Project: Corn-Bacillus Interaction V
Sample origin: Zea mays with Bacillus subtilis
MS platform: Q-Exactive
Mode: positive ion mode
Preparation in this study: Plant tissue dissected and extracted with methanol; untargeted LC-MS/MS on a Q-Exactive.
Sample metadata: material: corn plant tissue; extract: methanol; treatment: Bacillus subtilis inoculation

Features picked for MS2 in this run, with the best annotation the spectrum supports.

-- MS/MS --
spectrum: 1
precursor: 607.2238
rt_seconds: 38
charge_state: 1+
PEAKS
153.052 = 697 (C6H10NaO3+)
185.045 = 137 (C8H9O5+)
315.105 = 999 (C12H20NaO8+)
316.109 = 160
-> Ion formula C24H40NaO16+; adduct and structure open. (p = 0.97)

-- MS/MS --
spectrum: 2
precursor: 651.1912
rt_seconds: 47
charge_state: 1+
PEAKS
175.039 = 49 (C10H7O3+)
185.042 = 403 (C6H10NaO5+)
337.051 = 46
337.089 = 999 (C14H18NaO8+)
338.093 = 164
-> Ion formula C28H36NaO16+; adduct and structure open. (p = 0.98)

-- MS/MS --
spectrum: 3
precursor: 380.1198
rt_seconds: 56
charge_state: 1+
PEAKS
95.013 = 315 (C5H3O2+)
113.023 = 999 (C5H5O3+)
114.028 = 79
141.018 = 123 (C6H5O4+)
141.103 = 60
169.050 = 909 (C8H9O4+)
170.055 = 79
185.044 = 74 (C8H9O5+)
187.060 = 804 (C8H11O5+)
188.066 = 99
213.127 = 90
-> C14H22NO11+; most likely C14H18O11 as [M+NH4]+. No structure assigned. Likely class: Organooxygen compounds. (p = 0.98).
Ranked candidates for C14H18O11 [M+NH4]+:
- 0.09 O=C(OCC(CO)OC1OC(C(=O)O)C(O)C(O)C1O)c1ccco1 (in silico)
- 0.05 O=C(OCC(O)COC1OC(C(=O)O)C(O)C(O)C1O)c1ccco1 (in silico)
- 0.86 something else

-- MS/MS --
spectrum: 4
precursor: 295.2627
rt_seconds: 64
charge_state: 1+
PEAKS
81.070 = 897 (C6H9+)
83.086 = 826 (C6H11+)
93.071 = 402 (C7H9+)
95.086 = 999 (C7H11+)
97.101 = 739 (C7H13+)
107.086 = 370 (C8H11+)
109.101 = 636 (C8H13+)
111.117 = 461 (C8H15+)
117.091 = 390 (C6H13O2+)
121.101 = 611 (C9H13+)
135.044 = 551
135.117 = 543 (C10H15+)
149.133 = 476 (C11H17+)
232.928 = 665
234.112 = 776
245.226 = 852 (C18H29+ loss of CH6O2)
250.939 = 391
263.237 = 694 (C18H31O+ loss of CH4O)
-> Level 4: C19H35O2+.

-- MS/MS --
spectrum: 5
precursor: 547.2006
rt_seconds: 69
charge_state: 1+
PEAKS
123.042 = 40 (C5H8NaO2+)
185.042 = 247 (C6H10NaO5+)
285.065 = 54
285.094 = 999 (C11H18NaO7+)
286.097 = 138
-> Ion formula C22H36NaO14+; adduct and structure open. (p = 0.96)
